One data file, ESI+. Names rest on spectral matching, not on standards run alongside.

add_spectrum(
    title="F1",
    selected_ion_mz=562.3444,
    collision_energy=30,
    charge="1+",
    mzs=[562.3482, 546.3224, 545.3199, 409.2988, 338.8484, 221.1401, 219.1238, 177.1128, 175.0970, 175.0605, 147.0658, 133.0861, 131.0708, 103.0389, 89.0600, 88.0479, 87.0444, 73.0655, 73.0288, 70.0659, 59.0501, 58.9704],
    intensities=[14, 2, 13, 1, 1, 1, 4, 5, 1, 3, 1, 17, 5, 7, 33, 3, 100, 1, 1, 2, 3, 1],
    ion=["C24H52NO13+ (precursor)", "", "C24H49O13+ (NH3 lost)", "", "", "", "C10H19O5+", "C8H17O4+", "", "", "", "", "C6H11O3+", "C4H7O3+", "C4H9O2+", "", "C4H7O2+", "", "", "", "", ""]
)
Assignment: C24H52NO13+; most likely C24H48O13 as [M+NH4]+. No structure assigned. Class: Organooxygen compounds. Confidence 0.98. RT 484 s.
Chance of each structure for C24H48O13 [M+NH4]+: CC(=O)OCCOCCOCCOCCOCCOCCOCCOCCOCCOCCOCCO (in silico) (0.22) | not listed (0.78)

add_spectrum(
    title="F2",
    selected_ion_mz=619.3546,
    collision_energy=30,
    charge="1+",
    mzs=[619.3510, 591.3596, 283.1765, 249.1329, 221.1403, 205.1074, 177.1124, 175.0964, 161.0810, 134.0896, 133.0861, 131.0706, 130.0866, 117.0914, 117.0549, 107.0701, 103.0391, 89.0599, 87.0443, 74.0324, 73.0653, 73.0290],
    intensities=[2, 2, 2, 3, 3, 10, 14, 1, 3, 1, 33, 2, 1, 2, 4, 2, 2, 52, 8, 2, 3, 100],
    ion=["C27H55O15+ (precursor)", "", "", "", "", "C9H17O5+", "C8H17O4+", "", "", "", "", "", "", "", "", "", "", "C4H9O2+", "C4H7O2+", "", "", "C3H5O2+"]
)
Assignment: C27H55O15+; most likely C27H54O15 as [M+H]+. No structure assigned. Confidence 0.94. RT 488 s.
Chance of each structure for C27H54O15 [M+H]+: O=COCCOCCOCCOCCOCCOCCOCCOCCOCCOCCOCCOCCOCCO (in silico) (0.15) | O=C(O)CCOCCOCCOCCOCCOCCOCCOCCOCCOCCOCCOCCOCCO (0.09) | not listed (0.76)

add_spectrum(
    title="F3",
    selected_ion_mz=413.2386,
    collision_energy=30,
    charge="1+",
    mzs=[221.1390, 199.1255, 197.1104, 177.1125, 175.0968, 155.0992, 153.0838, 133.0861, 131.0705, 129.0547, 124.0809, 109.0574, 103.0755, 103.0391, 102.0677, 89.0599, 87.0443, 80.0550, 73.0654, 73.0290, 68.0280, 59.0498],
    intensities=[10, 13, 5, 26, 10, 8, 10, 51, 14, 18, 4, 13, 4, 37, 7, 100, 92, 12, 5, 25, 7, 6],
    ion=["C10H21O5+", "", "", "C8H17O4+", "C8H15O4+", "", "", "", "C6H11O3+", "C6H9O3+", "", "", "", "C4H7O3+", "", "C4H9O2+", "C4H7O2+", "", "C4H9O+", "C3H5O2+", "", "C3H7O+"]
)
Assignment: C18H37O10+; most likely C18H36O10 as [M+H]+. No structure assigned. Confidence 0.91. RT 488 s.
Chance of each structure for C18H36O10 [M+H]+: CCOC(=O)COCCOCCOCCOCCOCCOCCOCCO (0.06) | COC(=O)CCOCCOCCOCCOCCOCCOCCOCCO (0.04) | OCCOCCOC=COCCOCCOCCOCCOCCOCCO (in silico) (0.03) | not listed (0.87)

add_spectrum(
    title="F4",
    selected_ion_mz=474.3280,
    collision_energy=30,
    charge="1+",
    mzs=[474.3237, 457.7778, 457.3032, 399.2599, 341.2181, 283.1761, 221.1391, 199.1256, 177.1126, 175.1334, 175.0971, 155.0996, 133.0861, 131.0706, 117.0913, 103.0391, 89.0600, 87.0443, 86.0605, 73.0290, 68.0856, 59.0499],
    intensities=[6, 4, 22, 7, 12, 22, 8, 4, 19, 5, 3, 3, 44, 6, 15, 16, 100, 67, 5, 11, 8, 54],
    ion=["C21H48NO10+ (precursor)", "", "C21H45O10+ (NH3 lost)", "C18H39O9+ (C3H9NO lost)", "C15H33O8+", "C12H27O7+", "C10H21O5+", "", "C8H17O4+", "C9H19O3+", "", "", "", "C6H11O3+", "C6H13O2+", "C4H7O3+", "C4H9O2+", "C4H7O2+", "", "C3H5O2+", "", "C3H7O+"]
)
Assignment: C21H48NO10+; most likely C21H44O10 as [M+NH4]+. No structure assigned. Confidence 0.92. RT 489 s.
Chance of each structure for C21H44O10 [M+NH4]+: CC(CO)OCC(C)OCC(C)OCCOCCOCCOCCOCCOCCO (in silico) (0.12) | CC(O)COC(C)COC(C)COCCOCCOCCOCCOCCOCCO (in silico) (0.04) | not listed (0.84)

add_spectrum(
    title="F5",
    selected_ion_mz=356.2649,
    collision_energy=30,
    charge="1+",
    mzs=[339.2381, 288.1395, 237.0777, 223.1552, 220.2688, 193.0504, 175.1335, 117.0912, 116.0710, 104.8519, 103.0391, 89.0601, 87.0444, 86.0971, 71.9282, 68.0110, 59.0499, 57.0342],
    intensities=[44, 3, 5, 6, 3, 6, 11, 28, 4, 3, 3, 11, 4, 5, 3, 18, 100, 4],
    ion=["C16H35O7+ (NH3 lost)", "", "", "C10H23O5+", "", "", "C9H19O3+", "C6H13O2+", "", "", "", "C4H9O2+", "", "", "", "", "C3H7O+", ""]
)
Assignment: C16H38NO7+; most likely C16H34O7 as [M+NH4]+. No structure assigned. Class: Organooxygen compounds. Confidence 0.98. RT 492 s.
Chance of each structure for C16H34O7 [M+NH4]+: CC(CO)OCC(C)OCC(C)OCC(C)OCCOCCO (in silico) (0.12) | COCC(O)COC(C)COC(C)COC(C)COC(C)CO (0.05) | OCCCOCCCOCCCOCCCOCCOCCO (in silico) (0.04) | CC(O)COC(C)COC(C)COC(C)COCCOCCO (0.03) | not listed (0.76)

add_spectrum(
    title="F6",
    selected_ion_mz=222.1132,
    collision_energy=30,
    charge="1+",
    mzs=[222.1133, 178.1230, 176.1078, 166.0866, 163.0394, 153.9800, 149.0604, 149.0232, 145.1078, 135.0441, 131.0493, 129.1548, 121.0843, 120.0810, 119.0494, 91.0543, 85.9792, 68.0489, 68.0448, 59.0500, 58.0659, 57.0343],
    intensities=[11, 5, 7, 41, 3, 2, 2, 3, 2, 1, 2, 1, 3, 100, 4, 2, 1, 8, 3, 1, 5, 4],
    ion=["C12H16NO3+ (precursor)", "", "C11H14NO+ (CH2O2 lost)", "C9H12NO2+ (*NC(Cc1ccccc1)C(=O)O)", "", "", "C9H9O2+ (*C(Cc1ccccc1)C(=O)O)", "", "", "", "C9H7O+ (C3H9NO2 lost)", "", "", "C8H10N+ phenylalanine immonium", "", "", "", "", "", "", "", "C3H5O+"]
)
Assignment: [M+H]+ of C12H15NO3; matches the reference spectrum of CCC(=O)NC(Cc1ccccc1)C(=O)O. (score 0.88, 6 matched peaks). RT 493 s.

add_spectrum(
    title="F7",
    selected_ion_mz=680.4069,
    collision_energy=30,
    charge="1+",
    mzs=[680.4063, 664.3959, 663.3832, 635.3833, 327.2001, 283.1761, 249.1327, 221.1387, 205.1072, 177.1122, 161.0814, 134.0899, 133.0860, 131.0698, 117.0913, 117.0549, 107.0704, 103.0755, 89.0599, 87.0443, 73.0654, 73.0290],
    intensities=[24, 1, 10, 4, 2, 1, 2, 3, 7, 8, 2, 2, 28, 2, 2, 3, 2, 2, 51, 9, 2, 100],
    ion=["C29H62NO16+ (precursor)", "", "C29H59O16+ (NH3 lost)", "", "", "", "", "", "C9H17O5+", "C8H17O4+", "", "", "", "", "", "", "", "", "C4H9O2+", "C4H7O2+", "", "C3H5O2+"]
)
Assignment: C29H62NO16+; most likely C29H58O16 as [M+NH4]+. No structure assigned. Confidence 0.90. RT 495 s.
Chance of each structure for C29H58O16 [M+NH4]+: O=COCCOCCOCCOCCOCCOCCOCCOCCOCCOCCOCCOCCOCCOCCO (in silico) (0.18) | O=C(O)CCOCCOCCOCCOCCOCCOCCOCCOCCOCCOCCOCCOCCOCCO (0.07) | COC(=O)COCCOCCOCCOCCOCCOCCOCCOCCOCCOCCOCCOCCOCCO (0.04) | not listed (0.71)

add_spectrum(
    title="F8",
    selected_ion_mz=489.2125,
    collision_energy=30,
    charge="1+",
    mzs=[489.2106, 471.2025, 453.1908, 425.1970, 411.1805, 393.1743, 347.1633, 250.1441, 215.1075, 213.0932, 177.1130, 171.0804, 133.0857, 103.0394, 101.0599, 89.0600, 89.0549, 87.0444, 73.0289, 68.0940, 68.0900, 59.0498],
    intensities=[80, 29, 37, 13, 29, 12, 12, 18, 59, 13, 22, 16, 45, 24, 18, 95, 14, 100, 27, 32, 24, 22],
    ion=["C26H33O9+ (precursor)", "C26H31O8+ (H2O lost)", "C26H29O7+ (2 H2O lost)", "C25H29O6+ (CH2O2 + H2O lost)", "C24H27O6+ (C2H6O3 lost)", "", "C23H23O3+", "", "C14H15O2+", "", "C8H17O4+", "C12H11O+", "", "C4H7O3+", "C5H9O2+", "C4H9O2+", "", "C4H7O2+", "C3H5O2+", "", "", "C3H7O+"]
)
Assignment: Best ion formula, uncertain: C26H33O9+. Confidence 0.79. RT 495 s.

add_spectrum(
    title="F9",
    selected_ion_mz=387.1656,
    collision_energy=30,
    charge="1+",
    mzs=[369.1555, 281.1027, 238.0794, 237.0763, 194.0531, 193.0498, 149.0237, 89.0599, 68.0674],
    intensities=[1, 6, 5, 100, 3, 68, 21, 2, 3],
    ion=["", "C14H17O6+", "", "C12H13O5+", "", "C10H9O4+", "C8H5O3+", "", ""]
)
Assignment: C18H27O9+; most likely C18H26O9 as [M+H]+. No structure assigned. Confidence 1.00. RT 500 s.
Chance of each structure for C18H26O9 [M+H]+: O=C(OCCOCCO)c1ccccc1C(=O)OCCOCCOCCO (0.33) | O=C(OCCOCCO)c1ccc(C(=O)OCCOCCOCCO)cc1 (in silico) (0.09) | not listed (0.58)

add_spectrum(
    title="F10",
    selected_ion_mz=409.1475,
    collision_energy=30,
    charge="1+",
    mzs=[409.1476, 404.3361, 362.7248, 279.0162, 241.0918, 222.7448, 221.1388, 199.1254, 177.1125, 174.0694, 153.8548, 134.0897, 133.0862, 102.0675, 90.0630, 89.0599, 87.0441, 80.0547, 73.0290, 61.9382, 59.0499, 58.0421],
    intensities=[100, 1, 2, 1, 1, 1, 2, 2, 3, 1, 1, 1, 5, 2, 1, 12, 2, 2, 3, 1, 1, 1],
    ion=["C18H26NaO9+ (precursor)", "", "", "", "C8H17O8+", "", "C10H21O5+", "", "C8H17O4+", "", "", "", "", "", "", "C4H9O2+", "C4H7O2+", "", "C3H5O2+", "", "C3H7O+", ""]
)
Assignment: C18H26NaO9+; most likely C18H26O9 as [M+Na]+. No structure assigned. This ion alone may not settle the call. Confidence 0.93. RT 501 s.

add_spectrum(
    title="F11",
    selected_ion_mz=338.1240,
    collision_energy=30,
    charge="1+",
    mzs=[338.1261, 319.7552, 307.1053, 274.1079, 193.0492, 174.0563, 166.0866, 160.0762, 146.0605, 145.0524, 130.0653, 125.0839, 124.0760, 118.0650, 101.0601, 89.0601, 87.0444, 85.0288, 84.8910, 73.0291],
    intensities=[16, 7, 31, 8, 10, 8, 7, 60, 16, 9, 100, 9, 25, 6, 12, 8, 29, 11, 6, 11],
    ion=["C16H20NO7+ (precursor)", "", "C15H17NO6+•", "C15H16NO4+ (CH2O2 + H2O lost)", "C10H9O4+", "", "C9H12NO2+", "C10H10NO+", "C9H8NO+", "", "C9H8N+", "", "C7H10NO+", "C8H8N+", "C5H9O2+", "C4H9O2+", "C4H7O2+", "C4H5O2+", "", "C3H5O2+"]
)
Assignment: Best ion formula, uncertain: C16H20NO7+. Confidence 0.69. RT 503 s.

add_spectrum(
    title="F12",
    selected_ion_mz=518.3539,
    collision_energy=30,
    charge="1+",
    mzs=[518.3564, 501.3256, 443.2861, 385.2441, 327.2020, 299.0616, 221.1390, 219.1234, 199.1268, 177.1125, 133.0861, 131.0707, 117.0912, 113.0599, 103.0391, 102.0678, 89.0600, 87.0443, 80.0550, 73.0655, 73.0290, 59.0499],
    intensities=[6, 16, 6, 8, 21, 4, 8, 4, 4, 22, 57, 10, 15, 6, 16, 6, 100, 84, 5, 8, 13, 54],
    ion=["C23H52NO11+ (precursor)", "C23H49O11+ (NH3 lost)", "C20H43O10+ (C3H9NO lost)", "C17H37O9+", "C14H31O8+", "", "C10H21O5+", "", "", "C8H17O4+", "", "C6H11O3+", "C6H13O2+", "C6H9O2+", "C4H7O3+", "", "C4H9O2+", "C4H7O2+", "", "C4H9O+", "C3H5O2+", "C3H7O+"]
)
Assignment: C23H52NO11+; most likely C23H48O11 as [M+NH4]+. No structure assigned. Confidence 0.95. RT 503 s.
Chance of each structure for C23H48O11 [M+NH4]+: CC(CO)OCC(C)OCC(C)OCCOCCOCCOCCOCCOCCOCCO (in silico) (0.16) | not listed (0.84)

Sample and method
Acquired on: Thermo Scientific Q Exactive Plus
